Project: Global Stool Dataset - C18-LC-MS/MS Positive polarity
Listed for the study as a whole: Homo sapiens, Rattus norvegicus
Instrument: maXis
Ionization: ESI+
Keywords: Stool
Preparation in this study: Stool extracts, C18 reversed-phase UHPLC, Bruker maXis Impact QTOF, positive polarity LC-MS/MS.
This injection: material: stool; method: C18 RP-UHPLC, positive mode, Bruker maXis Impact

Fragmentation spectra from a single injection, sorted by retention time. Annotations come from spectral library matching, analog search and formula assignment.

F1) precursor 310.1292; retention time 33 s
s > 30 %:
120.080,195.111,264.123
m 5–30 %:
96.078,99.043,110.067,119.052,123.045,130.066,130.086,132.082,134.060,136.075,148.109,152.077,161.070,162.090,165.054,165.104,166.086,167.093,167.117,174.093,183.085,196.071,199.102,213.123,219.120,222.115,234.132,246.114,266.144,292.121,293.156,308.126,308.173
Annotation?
Ion formula probably C15H20NO6+. (p = 0.82).
Peaks: 292.121 C15H18NO5+ loss of H2O | 264.123 C14H18NO4+ loss of CH2O2 | 246.114 C14H16NO3+ loss of CH2O2 + H2O | 222.115 C12H16NO3+ loss of C3H4O3 | 183.085 C6H15O6+ loss of C9H5N | 174.093 C11H12NO+ loss of C4H8O5 | 167.093 C6H15O5+ loss of C9H5NO | 166.086 C9H12NO2+ loss of C6H8O4 | 165.054 C9H9O3+ loss of C6H11NO3 | 136.075 C8H10NO+ loss of C7H10O5 | 134.060 C8H8NO+ loss of C7H12O5 | 132.082 C9H10N+ loss of C6H10O6 | 130.086 C6H12NO2+ loss of C9H8O4 | 130.066 C9H8N+ loss of C6H12O6 | 123.045 C7H7O2+ loss of C8H13NO4 | 120.080 C8H10N+ loss of C7H10O6 | 99.043 C5H7O2+

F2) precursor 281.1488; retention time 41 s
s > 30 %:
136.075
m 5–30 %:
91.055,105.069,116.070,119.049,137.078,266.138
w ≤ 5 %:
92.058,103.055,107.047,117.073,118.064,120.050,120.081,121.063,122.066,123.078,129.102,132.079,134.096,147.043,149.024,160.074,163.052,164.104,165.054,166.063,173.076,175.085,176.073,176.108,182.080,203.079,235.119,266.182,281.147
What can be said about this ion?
Tentative: Tyrosyl-Valine (C14H20N2O4, [M+H]+), C(NC(=O)C(N)Cc1ccc(O)cc1)(C(=O)O)C(C)C, or a close isomer.
Peaks: 281.147 precursor | 136.075 C8H10NO+ loss of C6H11NO3 | 129.102 C6H13N2O+ loss of C8H8O3 | 121.063 C3H9N2O3+ loss of C11H12O | 120.081 C8H10N+ loss of C6H11NO4 | 119.049 C8H7O+ loss of C6H14N2O3 | 118.064 C8H8N+ loss of C6H13NO4 | 116.070 C5H10NO2+ loss of C9H11NO2 | 91.055 C7H7+ loss of C7H14N2O4

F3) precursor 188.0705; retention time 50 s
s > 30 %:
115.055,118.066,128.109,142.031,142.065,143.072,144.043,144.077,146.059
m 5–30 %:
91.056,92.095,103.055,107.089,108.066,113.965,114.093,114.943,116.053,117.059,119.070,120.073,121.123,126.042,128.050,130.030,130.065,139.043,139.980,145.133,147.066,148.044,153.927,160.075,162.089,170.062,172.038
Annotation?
The ion is C11H10NO2+. (p = 1.00).
Peaks: 172.038 C10H6NO2+ loss of CH4 | 170.062 C11H8NO+ loss of H2O | 160.075 C10H10NO+ loss of CO | 146.059 C9H8NO+ loss of C2H2O | 144.043 C9H6NO+ loss of C2H4O | 142.065 C10H8N+ loss of CH2O2 | 130.065 C9H8N+ loss of C2H2O2 | 128.050 C9H6N+ loss of C2H4O2 | 118.066 C8H8N+ loss of C3H2O2 | 115.055 C9H7+ loss of C2H3NO2 | 103.055 C8H7+ loss of C3H3NO2 | 91.056 C7H7+ loss of C4H3NO2

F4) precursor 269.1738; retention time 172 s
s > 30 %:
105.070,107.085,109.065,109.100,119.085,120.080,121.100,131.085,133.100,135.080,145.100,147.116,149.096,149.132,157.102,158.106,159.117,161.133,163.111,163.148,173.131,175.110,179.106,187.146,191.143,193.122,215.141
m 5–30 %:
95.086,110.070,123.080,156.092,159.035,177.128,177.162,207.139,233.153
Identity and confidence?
Ion C15H25O4+; neutral C15H24O4, RDBE 4; structure open.
Peaks: 233.153 C15H21O2+ loss of 2 H2O | 215.141 C15H19O+ loss of 3 H2O | 207.139 C13H19O2+ loss of C2H6O2 | 193.122 C12H17O2+ loss of C3H8O2 | 191.143 C13H19O+ loss of C2H6O3 | 187.146 C14H19+ loss of CH6O4 | 179.106 C11H15O2+ loss of C4H10O2 | 177.162 C13H21+ loss of C2H4O4 | 177.128 C12H17O+ loss of C3H8O3 | 175.110 C12H15O+ loss of C3H10O3 | 173.131 C13H17+ loss of C2H8O4 | 163.148 C12H19+ loss of C3H6O4 | 163.111 C11H15O+ loss of C4H10O3 | 161.133 C12H17+ loss of C3H8O4 | 159.117 C12H15+ loss of C3H10O4 | 157.102 C12H13+ loss of C3H12O4 | 149.132 C11H17+ loss of C4H8O4 | 149.096 C10H13O+ loss of C5H12O3 | 147.116 C11H15+ loss of C4H10O4 | 145.100 C11H13+ loss of C4H12O4 | 135.080 C9H11O+ loss of C6H14O3 | 133.100 C10H13+ loss of C5H12O4 | 131.085 C10H11+ loss of C5H14O4 | 123.080 C8H11O+ loss of C7H14O3 | 121.100 C9H13+ loss of C6H12O4 | 119.085 C9H11+ loss of C6H14O4 | 109.100 C8H13+ loss of C7H12O4 | 109.065 C7H9O+ loss of C8H16O3 | 107.085 C8H11+ loss of C7H14O4 | 105.070 C8H9+ loss of C7H16O4 | 95.086 C7H11+ loss of C8H14O4

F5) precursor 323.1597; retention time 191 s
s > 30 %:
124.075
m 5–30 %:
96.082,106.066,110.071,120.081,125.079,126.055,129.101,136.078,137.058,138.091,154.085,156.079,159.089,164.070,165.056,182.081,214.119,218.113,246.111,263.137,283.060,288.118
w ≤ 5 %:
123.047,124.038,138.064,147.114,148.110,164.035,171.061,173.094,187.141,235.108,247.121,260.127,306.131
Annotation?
The ion is C16H23N2O5+. (p = 0.98).
Peaks: 306.131 C16H20NO5+ loss of NH3 | 263.137 C14H19N2O3+ loss of C2H4O2 | 260.127 C15H18NO3+ loss of CH5NO2 | 246.111 C14H16NO3+ loss of C2H7NO2 | 235.108 C12H15N2O3+ loss of C4H8O2 | 182.081 C9H12NO3+ loss of C7H11NO2 | 173.094 C7H13N2O3+ loss of C9H10O2 | 165.056 C9H9O3+ loss of C7H14N2O2 | 164.070 C9H10NO2+ loss of C7H13NO3 | 164.035 C8H6NO3+ loss of C8H17NO2 | 156.079 C11H10N+ loss of C5H13NO5 | 154.085 C8H12NO2+ loss of C8H11NO3 | 148.110 C10H14N+ loss of C6H9NO5 | 147.114 C6H15N2O2+ loss of C10H8O3 | 138.091 C8H12NO+ loss of C8H11NO4 | 129.101 C6H13N2O+ loss of C10H10O4 | 126.055 C6H8NO2+ loss of C10H15NO3 | 124.075 C7H10NO+ loss of C9H13NO4 | 124.038 C6H6NO2+ loss of C10H17NO3 | 120.081 C8H10N+ | 106.066 C7H8N+ | 96.082 C6H10N+

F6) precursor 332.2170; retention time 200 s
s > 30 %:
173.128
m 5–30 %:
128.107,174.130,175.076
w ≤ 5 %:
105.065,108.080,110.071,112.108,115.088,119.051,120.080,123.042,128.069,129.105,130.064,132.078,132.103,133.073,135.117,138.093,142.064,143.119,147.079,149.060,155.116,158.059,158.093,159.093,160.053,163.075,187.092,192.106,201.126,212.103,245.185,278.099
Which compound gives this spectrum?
C15H30N3O5+; most likely C15H29N3O5 as [M+H]+. No structure assigned. (p = 0.94).
Peaks: 175.076 C11H11O2+ loss of C4H19N3O3 | 173.128 C8H17N2O2+ loss of C7H13NO3 | 128.107 C7H14NO+

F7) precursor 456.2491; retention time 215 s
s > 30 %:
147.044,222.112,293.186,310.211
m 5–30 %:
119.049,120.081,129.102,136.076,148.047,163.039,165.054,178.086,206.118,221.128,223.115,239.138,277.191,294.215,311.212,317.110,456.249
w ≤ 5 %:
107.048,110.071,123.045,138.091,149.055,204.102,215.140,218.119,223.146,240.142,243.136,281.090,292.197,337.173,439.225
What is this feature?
The ion is C25H34N3O5+. (p = 0.99).
Peaks: 456.249 precursor | 439.225 C25H31N2O5+ loss of NH3 | 317.110 C16H17N2O5+ loss of C9H17N | 311.212 C20H27N2O+ loss of C5H7NO4 | 310.211 C16H28N3O3+ loss of C9H6O2 | 293.186 C16H25N2O3+ loss of C9H9NO2 | 277.191 C16H25N2O2+ loss of C9H9NO3 | 239.138 C12H19N2O3+ | 222.112 C12H16NO3+ | 221.128 C12H17N2O2+ | 218.119 C13H16NO2+ | 206.118 C12H16NO2+ | 178.086 C10H12NO2+ | 165.054 C9H9O3+ | 163.039 C9H7O3+ | 147.044 C9H7O2+ | 136.076 C8H10NO+ | 129.102 C6H13N2O+ | 123.045 C7H7O2+ | 120.081 C8H10N+ | 119.049 C8H7O+ | 110.071 C5H8N3+

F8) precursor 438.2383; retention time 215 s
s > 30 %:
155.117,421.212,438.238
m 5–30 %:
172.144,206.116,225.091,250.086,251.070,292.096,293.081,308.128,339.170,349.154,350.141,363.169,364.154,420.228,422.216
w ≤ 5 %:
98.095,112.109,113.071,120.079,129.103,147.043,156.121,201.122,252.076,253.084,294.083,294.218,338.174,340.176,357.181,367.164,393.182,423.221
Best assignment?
Formula C25H31N3O4, ion [M+H]+. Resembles Lunarine (O=C1CCC23C=CC(=O)NCCCCNCCCNC(=O)C=Cc4ccc(c2c4)OC3C1) but not peak for peak; possibly an isomer.
Peaks: 438.238 precursor | 421.212 C25H29N2O4+ loss of NH3 | 420.228 C25H30N3O3+ loss of H2O | 393.182 C23H25N2O4+ loss of C2H7N | 367.164 C21H23N2O4+ loss of C4H9N | 364.154 C22H22NO4+ loss of C3H10N2 | 363.169 C22H23N2O3+ loss of C3H9NO | 350.141 C21H20NO4+ loss of C4H12N2 | 349.154 C21H21N2O3+ loss of C4H11NO | 339.170 C20H23N2O3+ loss of C5H9NO | 338.174 C21H24NO3+ loss of C4H8N2O | 293.081 C18H13O4+ loss of C7H19N3 | 292.096 C18H14NO3+ loss of C7H18N2O | 251.070 C16H11O3+ loss of C9H21N3O | 225.091 C15H13O2+ | 172.144 C8H18N3O+ | 155.117 C8H15N2O+ | 113.071 C5H9N2O+

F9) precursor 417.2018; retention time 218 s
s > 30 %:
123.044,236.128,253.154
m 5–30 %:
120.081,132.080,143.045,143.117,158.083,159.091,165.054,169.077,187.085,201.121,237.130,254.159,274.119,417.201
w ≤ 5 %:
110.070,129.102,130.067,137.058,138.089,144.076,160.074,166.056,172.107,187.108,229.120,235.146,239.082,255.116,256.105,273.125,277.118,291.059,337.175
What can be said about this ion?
C22H29N2O6+; most likely C22H28N2O6 as [M+H]+. No structure assigned. (p = 0.92).
Peaks: 417.201 precursor | 253.154 C13H21N2O3+ loss of C9H8O3 | 236.128 C13H18NO3+ loss of C9H11NO3 | 187.085 C11H11N2O+ | 169.077 C11H9N2+ | 165.054 C9H9O3+ | 159.091 C10H11N2+ | 158.083 C7H12NO3+ | 143.117 C7H15N2O+ | 143.045 C5H7N2O3+ | 132.080 C9H10N+ | 130.067 C9H8N+ | 123.044 C7H7O2+ | 120.081 C8H10N+
Possible structures for C22H28N2O6 [M+H]+ (probability): O=C(CCc1ccc(O)c(O)c1)NCCCCNC(=O)CCc1ccc(O)c(O)c1 (in silico) (0.21) | O=C(CCc1ccc(O)cc1O)NCCCCNC(=O)CCc1ccc(O)cc1O (0.04) | something else (0.75)

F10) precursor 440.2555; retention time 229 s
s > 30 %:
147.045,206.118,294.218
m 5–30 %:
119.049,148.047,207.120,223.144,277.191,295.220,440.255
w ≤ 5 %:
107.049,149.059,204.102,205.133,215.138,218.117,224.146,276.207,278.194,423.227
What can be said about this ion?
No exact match. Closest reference: Dicoumaroyl Spermidine, O=C(C=Cc1ccc(O)cc1)NCCCCNCCCNC(=O)C=Cc1ccc(O)cc1 ([M+H]+ 438.2387), shifted by +2.0157 (+H2). (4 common, 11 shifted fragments) Likely C25H33N3O4, observed as [M+H]+. Likely change: two more hydrogens (a reduced form). Treat the relationship as a lead only.
Peaks: 440.255 precursor | 423.227 C25H31N2O4+ loss of NH3 | 294.218 C16H28N3O2+ loss of C9H6O2 | 277.191 C16H25N2O2+ loss of C9H9NO2 | 276.207 C16H26N3O+ loss of C9H8O3 | 223.144 C12H19N2O2+ | 206.118 C12H16NO2+ | 205.133 C12H17N2O+ | 204.102 C12H14NO2+ | 149.059 C9H9O2+ | 147.045 C9H7O2+ | 119.049 C8H7O+

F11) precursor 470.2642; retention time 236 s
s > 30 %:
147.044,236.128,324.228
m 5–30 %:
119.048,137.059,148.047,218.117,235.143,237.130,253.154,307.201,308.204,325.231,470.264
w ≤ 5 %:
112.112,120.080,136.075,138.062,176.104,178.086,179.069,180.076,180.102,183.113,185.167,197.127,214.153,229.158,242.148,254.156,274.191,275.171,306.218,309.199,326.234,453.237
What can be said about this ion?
C26H36N3O5+; most likely C26H35N3O5 as [M+H]+. No structure assigned. (p = 0.93).
Peaks: 470.264 precursor | 324.228 C17H30N3O3+ loss of C9H6O2 | 307.201 C17H27N2O3+ loss of C9H9NO2 | 306.218 C17H28N3O2+ loss of C9H8O3 | 253.154 C13H21N2O3+ | 236.128 C13H18NO3+ | 235.143 C13H19N2O2+ | 218.117 C13H16NO2+ | 179.069 C10H11O3+ | 147.044 C9H7O2+ | 137.059 C8H9O2+ | 119.048 C8H7O+

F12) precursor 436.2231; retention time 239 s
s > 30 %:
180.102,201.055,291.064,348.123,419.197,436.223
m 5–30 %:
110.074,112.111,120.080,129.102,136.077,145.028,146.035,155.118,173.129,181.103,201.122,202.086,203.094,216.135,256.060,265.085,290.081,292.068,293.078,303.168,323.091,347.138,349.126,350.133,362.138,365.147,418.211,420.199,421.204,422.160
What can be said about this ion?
C25H30N3O4+; most likely C25H29N3O4 as [M+H]+. No structure assigned. (p = 0.94).
Peaks: 436.223 precursor | 419.197 C25H27N2O4+ loss of NH3 | 418.211 C25H28N3O3+ loss of H2O | 365.147 C21H21N2O4+ loss of C4H9N | 362.138 C22H20NO4+ loss of C3H10N2 | 348.123 C21H18NO4+ loss of C4H12N2 | 347.138 C21H19N2O3+ loss of C4H11NO | 303.168 C17H23N2O3+ loss of C8H7NO | 293.078 C18H13O4+ loss of C7H17N3 | 291.064 C18H11O4+ loss of C7H19N3 | 290.081 C18H12NO3+ loss of C7H18N2O | 265.085 C17H13O3+ loss of C8H17N3O | 256.060 C14H10NO4+ loss of C11H20N2 | 216.135 C9H18N3O3+ | 202.086 C12H12NO2+ | 201.122 C9H17N2O3+ | 201.055 C12H9O3+ | 180.102 C10H14NO2+ | 173.129 C8H17N2O2+ | 155.118 C8H15N2O+ | 146.035 C7H4N3O+ | 145.028 C9H5O2+ | 136.077 C8H10NO+ | 129.102 C6H13N2O+ | 120.080 C8H10N+ | 112.111 C7H14N+
Possible structures for C25H29N3O4 [M+H]+ (probability): Cadabicine, O=C1C=Cc2ccc(O)c(c2)Oc2ccc(cc2)C=CC(=O)NCCCNCCCCN1 (0.28) | O=C1C=Cc2ccc(cc2)Oc2cc(ccc2O)C=CC(=O)NCCCNCCCCN1 (in silico) (0.08) | something else (0.64)
